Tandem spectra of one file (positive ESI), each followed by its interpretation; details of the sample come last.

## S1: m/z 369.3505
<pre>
95.0853 44 (C7H11+)
97.1011 20 (C7H13+)
107.0854 16 (C8H11+)
109.1011 59 (C8H13+)
111.1169 19 (C8H15+)
121.1012 27 (C9H13+)
123.1169 37 (C9H15+)
133.1013 21 (C10H13+)
135.1169 98 (C10H15+)
147.1170 131 (C11H15+)
149.1327 61 (C11H17+)
151.1483 16 (C11H19+)
161.1327 143 (C12H17+)
163.1483 32 (C12H19+)
165.1638 16 (C12H21+)
175.1483 66 (C13H19+)
177.1640 17 (C13H21+)
189.1640 46 (C14H21+)
193.1951 17 (C14H25+)
201.1641 26 (C15H21+)
203.1795 44 (C15H23+)
205.1951 22 (C15H25+)
215.1797 56 (C16H23+)
217.1955 24 (C16H25+)
219.2109 26 (C16H27+)
229.1955 33 (C17H25+)
233.2266 45 (C17H29+)
243.2110 68 (C18H27+)
245.2268 16 (C18H29+)
247.2424 29 (C18H31+)
257.2269 48 (C19H29+)
259.2421 55 (C19H31+)
261.2579 17 (C19H33+)
273.2579 35 (C20H33+ loss of C7H12)
287.2737 40 (C21H35+ loss of C6H10)
369.3516 999 (precursor)
</pre>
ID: Ion formula C27H45+; adduct and structure open. (p = 1.00). It comes off at 1744 s.

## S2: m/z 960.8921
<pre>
575.5345 164
577.5168 70 (C37H69O4+)
603.5364 589 (C39H71O4+)
659.6290 110
661.6362 999
663.6194 201
687.6194 199 (C44H81NO4+•)
943.8346 199
</pre>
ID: Ion formula C61H118NO6+; adduct and structure open. (p = 0.97). It comes off at 1756 s.

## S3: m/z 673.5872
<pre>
109.1010 45 (C8H13+)
135.1169 61 (C10H15+)
147.1169 93 (C11H15+)
149.1327 55 (C11H17+)
161.1326 98 (C12H17+)
175.1483 57 (C13H19+)
305.2451 999 (C18H34NaO2+)
306.2484 113
369.3516 292 (C27H45+)
370.3548 53
673.5888 682 (precursor)
</pre>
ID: Ion C45H78NaO2+, likely [M+Na]+ of C45H78O2; structure open. (p = 0.97). It comes off at 1721 s.

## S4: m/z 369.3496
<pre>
95.0854 48 (C7H11+)
97.1010 20 (C7H13+)
107.0855 16 (C8H11+)
109.1011 65 (C8H13+)
111.1168 21 (C8H15+)
121.1012 30 (C9H13+)
123.1169 39 (C9H15+)
133.1013 24 (C10H13+)
135.1169 108 (C10H15+)
137.1326 22 (C10H17+)
147.1170 150 (C11H15+)
149.1327 66 (C11H17+)
151.1483 16 (C11H19+)
161.1327 154 (C12H17+)
163.1483 30 (C12H19+)
165.1639 16 (C12H21+)
175.1483 67 (C13H19+)
179.1797 17 (C13H23+)
189.1640 50 (C14H21+)
193.1952 20 (C14H25+)
201.1640 25 (C15H21+)
203.1796 43 (C15H23+)
205.1952 22 (C15H25+)
215.1796 58 (C16H23+)
217.1953 24 (C16H25+)
219.2108 27 (C16H27+)
229.1954 33 (C17H25+)
233.2266 45 (C17H29+)
243.2110 63 (C18H27+)
245.2265 18 (C18H29+)
247.2422 26 (C18H31+)
257.2267 49 (C19H29+)
259.2422 58 (C19H31+)
273.2580 34 (C20H33+ loss of C7H12)
287.2737 44 (C21H35+ loss of C6H10)
369.3516 999 (precursor)
</pre>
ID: Ion formula C27H45+; adduct and structure open. May be an in-source fragment. (p = 1.00). It comes off at 1728 s.

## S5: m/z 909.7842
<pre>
95.0853 15 (C7H11+)
97.1010 10 (C7H13+)
109.1012 12 (C8H13+)
121.1012 9 (C9H13+)
123.1168 8 (C9H15+)
135.1170 8 (C10H15+)
247.2422 7 (C18H31+)
265.2529 24 (C18H33O+)
267.2685 8 (C18H35O+)
577.5192 8
599.5017 7
603.5352 123
604.5385 37
605.5502 173
606.5542 55
607.5652 22
625.5165 147 (C39H70NaO4+)
626.5207 42
627.5320 172
628.5367 49
629.5466 19 (C39H74NaO4+)
631.5648 12
653.5484 13 (C41H74NaO4+)
909.7875 999 (precursor)
</pre>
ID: Ion C57H106NaO6+, likely [M+Na]+ of C57H106O6; structure open. (p = 0.96). It comes off at 1706 s.

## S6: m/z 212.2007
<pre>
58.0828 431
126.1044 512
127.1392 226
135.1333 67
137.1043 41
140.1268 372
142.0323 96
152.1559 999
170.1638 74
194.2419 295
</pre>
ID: Ion formula C13H26NO+; adduct and structure open. (p = 0.92). It comes off at 1940 s.

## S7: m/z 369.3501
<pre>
95.0853 48 (C7H11+)
97.1010 17 (C7H13+)
107.0854 17 (C8H11+)
109.1011 66 (C8H13+)
111.1168 21 (C8H15+)
121.1012 32 (C9H13+)
123.1168 40 (C9H15+)
133.1013 23 (C10H13+)
135.1169 112 (C10H15+)
137.1326 17 (C10H17+)
147.1170 151 (C11H15+)
149.1326 60 (C11H17+)
151.1483 16 (C11H19+)
161.1326 147 (C12H17+)
163.1483 30 (C12H19+)
175.1482 63 (C13H19+)
177.1638 17 (C13H21+)
179.1796 21 (C13H23+)
189.1639 48 (C14H21+)
193.1956 17 (C14H25+)
201.1640 23 (C15H21+)
203.1795 48 (C15H23+)
205.1951 20 (C15H25+)
215.1796 55 (C16H23+)
217.1954 23 (C16H25+)
219.2108 25 (C16H27+)
229.1953 33 (C17H25+)
233.2266 43 (C17H29+)
243.2111 60 (C18H27+)
245.2265 16 (C18H29+)
247.2420 27 (C18H31+)
257.2266 46 (C19H29+)
259.2421 60 (C19H31+)
273.2581 34 (C20H33+ loss of C7H12)
287.2735 48 (C21H35+ loss of C6H10)
369.3516 999 (precursor)
</pre>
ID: Ion formula C27H45+; adduct and structure open. Class: Steroids and steroid derivatives. (p = 1.00). It comes off at 1698 s.

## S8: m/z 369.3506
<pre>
95.0853 45 (C7H11+)
97.1010 23 (C7H13+)
107.0854 17 (C8H11+)
109.1011 68 (C8H13+)
111.1168 21 (C8H15+)
121.1012 32 (C9H13+)
123.1168 40 (C9H15+)
133.1013 25 (C10H13+)
135.1169 110 (C10H15+)
137.1326 21 (C10H17+)
147.1169 139 (C11H15+)
149.1326 68 (C11H17+)
151.1484 17 (C11H19+)
161.1326 157 (C12H17+)
163.1483 36 (C12H19+)
165.1640 17 (C12H21+)
175.1483 77 (C13H19+)
177.1637 16 (C13H21+)
179.1794 17 (C13H23+)
189.1639 49 (C14H21+)
193.1953 19 (C14H25+)
201.1640 28 (C15H21+)
203.1795 49 (C15H23+)
205.1951 24 (C15H25+)
215.1797 57 (C16H23+)
217.1954 27 (C16H25+)
219.2110 26 (C16H27+)
229.1954 33 (C17H25+)
233.2266 49 (C17H29+)
243.2109 64 (C18H27+)
247.2420 29 (C18H31+)
257.2267 51 (C19H29+)
259.2421 58 (C19H31+)
273.2580 34 (C20H33+ loss of C7H12)
287.2735 40 (C21H35+ loss of C6H10)
369.3516 999 (precursor)
</pre>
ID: Ion formula C27H45+; adduct and structure open. Class: Steroids and steroid derivatives. (p = 1.00). It comes off at 1763 s.

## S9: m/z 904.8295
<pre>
95.0853 139 (C7H11+)
97.1008 56 (C7H13+)
103.9942 52
109.1008 78 (C8H13+)
121.1007 78 (C9H13+)
135.1165 68 (C10H15+)
198.2291 49
265.2518 153 (C18H33O+)
307.0002 61
485.4441 62
512.3962 58 (C29H54NO6+)
569.8177 53
577.5064 62
603.5320 399 (C39H71O4+)
605.5502 999 (C39H73O4+)
787.5983 65
837.5598 55
839.2061 73
870.7629 90
</pre>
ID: Lipid: TG 54:2 (C57H106O6, [M+NH4]+). Only the total of carbons and double bonds is known. It comes off at 1699 s.

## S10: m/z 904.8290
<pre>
95.0853 125 (C7H11+)
97.1010 75 (C7H13+)
109.1010 98 (C8H13+)
111.1168 40 (C8H15+)
121.1012 62 (C9H13+)
123.1168 60 (C9H15+)
135.1168 63 (C10H15+)
247.2422 61 (C18H31+)
265.2528 162 (C18H33O+)
267.2684 58 (C18H35O+)
339.2890 44 (C21H39O3+)
577.5192 42 (C37H69O4+)
603.5349 729 (C39H71O4+)
605.5500 999 (C39H73O4+)
606.5529 48
607.5662 132 (C39H75O4+)
631.5661 58 (C41H75O4+)
</pre>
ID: Lipid: TG 54:2 (C57H106O6, [M+NH4]+). It comes off at 1708 s.

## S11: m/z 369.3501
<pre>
95.0854 51 (C7H11+)
97.1010 20 (C7H13+)
107.0855 17 (C8H11+)
109.1011 67 (C8H13+)
111.1169 20 (C8H15+)
121.1013 30 (C9H13+)
123.1169 43 (C9H15+)
133.1014 26 (C10H13+)
135.1170 112 (C10H15+)
137.1326 19 (C10H17+)
147.1170 151 (C11H15+)
149.1327 64 (C11H17+)
161.1327 160 (C12H17+)
163.1484 33 (C12H19+)
165.1640 16 (C12H21+)
175.1484 75 (C13H19+)
177.1639 18 (C13H21+)
179.1796 20 (C13H23+)
189.1640 53 (C14H21+)
193.1953 19 (C14H25+)
201.1640 28 (C15H21+)
203.1797 47 (C15H23+)
205.1953 24 (C15H25+)
215.1798 58 (C16H23+)
217.1954 27 (C16H25+)
219.2110 27 (C16H27+)
229.1955 35 (C17H25+)
233.2267 48 (C17H29+)
243.2111 67 (C18H27+)
245.2266 18 (C18H29+)
247.2422 29 (C18H31+)
257.2268 54 (C19H29+)
259.2422 64 (C19H31+)
273.2581 37 (C20H33+ loss of C7H12)
287.2737 49 (C21H35+ loss of C6H10)
369.3517 999 (precursor)
</pre>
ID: Ion formula C27H45+; adduct and structure open. (p = 1.00). It comes off at 1720 s.

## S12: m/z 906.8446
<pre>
95.0853 194 (C7H11+)
97.1010 122 (C7H13+)
109.1011 151 (C8H13+)
111.1169 78 (C8H15+)
121.1011 53 (C9H13+)
123.1168 100 (C9H15+)
135.1165 59 (C10H15+)
137.1326 49 (C10H17+)
265.2529 140 (C18H33O+)
267.2682 104 (C18H35O+)
577.5188 94 (C37H69O4+)
578.5237 56
605.5499 999 (C39H73O4+)
606.5541 783
607.5657 550 (C39H75O4+)
608.5693 413
633.5806 123 (C41H77O4+)
634.5839 100
</pre>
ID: Lipid: TG 54:1 (C57H108O6, [M+NH4]+). It comes off at 1729 s.

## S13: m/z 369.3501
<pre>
95.0854 77 (C7H11+)
97.1011 33 (C7H13+)
107.0855 31 (C8H11+)
109.1011 105 (C8H13+)
111.1168 31 (C8H15+)
119.0855 25 (C9H11+)
121.1012 47 (C9H13+)
123.1169 58 (C9H15+)
133.1014 42 (C10H13+)
135.1169 164 (C10H15+)
137.1326 27 (C10H17+)
147.1170 222 (C11H15+)
149.1326 93 (C11H17+)
161.1327 219 (C12H17+)
163.1482 49 (C12H19+)
175.1483 108 (C13H19+)
177.1639 25 (C13H21+)
179.1795 26 (C13H23+)
189.1639 73 (C14H21+)
193.1953 25 (C14H25+)
201.1640 46 (C15H21+)
203.1796 62 (C15H23+)
205.1953 32 (C15H25+)
215.1796 89 (C16H23+)
217.1954 36 (C16H25+)
219.2109 39 (C16H27+)
229.1954 47 (C17H25+)
233.2266 64 (C17H29+)
243.2110 80 (C18H27+)
245.2267 28 (C18H29+)
247.2422 38 (C18H31+)
257.2267 64 (C19H29+)
259.2421 89 (C19H31+)
273.2579 49 (C20H33+ loss of C7H12)
287.2737 54 (C21H35+ loss of C6H10)
369.3517 999 (precursor)
</pre>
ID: Ion formula C27H45+; adduct and structure open. (p = 1.00). It comes off at 1708 s.

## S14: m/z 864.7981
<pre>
95.0854 238 (C7H11+)
97.1009 120 (C7H13+)
109.1009 155 (C8H13+)
121.1012 52 (C9H13+)
123.1166 78 (C9H15+)
135.1170 83 (C10H15+)
137.1319 50 (C10H17+)
239.2372 96 (C16H31O+)
265.2524 169 (C18H33O+)
313.2705 42
551.5090 62
563.5040 201 (C36H67O4+)
565.5186 999 (C36H69O4+)
577.5190 793 (C37H69O4+)
579.5303 88
591.5350 944 (C38H71O4+)
605.5501 98 (C39H73O4+)
</pre>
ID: triacylglycerol; TG 51:1; C54H102O6; [M+NH4]+. It comes off at 1687 s.

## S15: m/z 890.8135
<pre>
95.0853 177 (C7H11+)
97.1010 112 (C7H13+)
109.1010 164 (C8H13+)
111.1168 50 (C8H15+)
121.1012 96 (C9H13+)
123.1167 75 (C9H15+)
135.1169 117 (C10H15+)
137.1320 46 (C10H17+)
149.1322 52 (C11H17+)
247.2416 79 (C18H31+)
265.2527 222 (C18H33O+)
266.2563 66
339.2906 42 (C21H39O3+)
577.5188 123 (C37H69O4+)
578.5174 69 (C36H68NO4+)
589.5202 53 (C38H69O4+)
590.5277 51
591.5344 999 (C38H71O4+)
592.5385 758
603.5341 469 (C39H71O4+)
604.5380 308
605.5486 47 (C39H73O4+)
617.5491 132 (C40H73O4+)
618.5529 112
</pre>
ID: Level 3: TG 53:2 | C56H104O6 | [M+NH4]+. It comes off at 1687 s.

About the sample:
Mass spectrometer: LTQ Velos ETD
Study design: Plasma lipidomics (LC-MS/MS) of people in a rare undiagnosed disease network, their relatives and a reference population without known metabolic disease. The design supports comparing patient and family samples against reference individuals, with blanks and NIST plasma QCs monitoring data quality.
Run type: pooled QC
Method: LC-MS/MS lipidomics positive mode
Study: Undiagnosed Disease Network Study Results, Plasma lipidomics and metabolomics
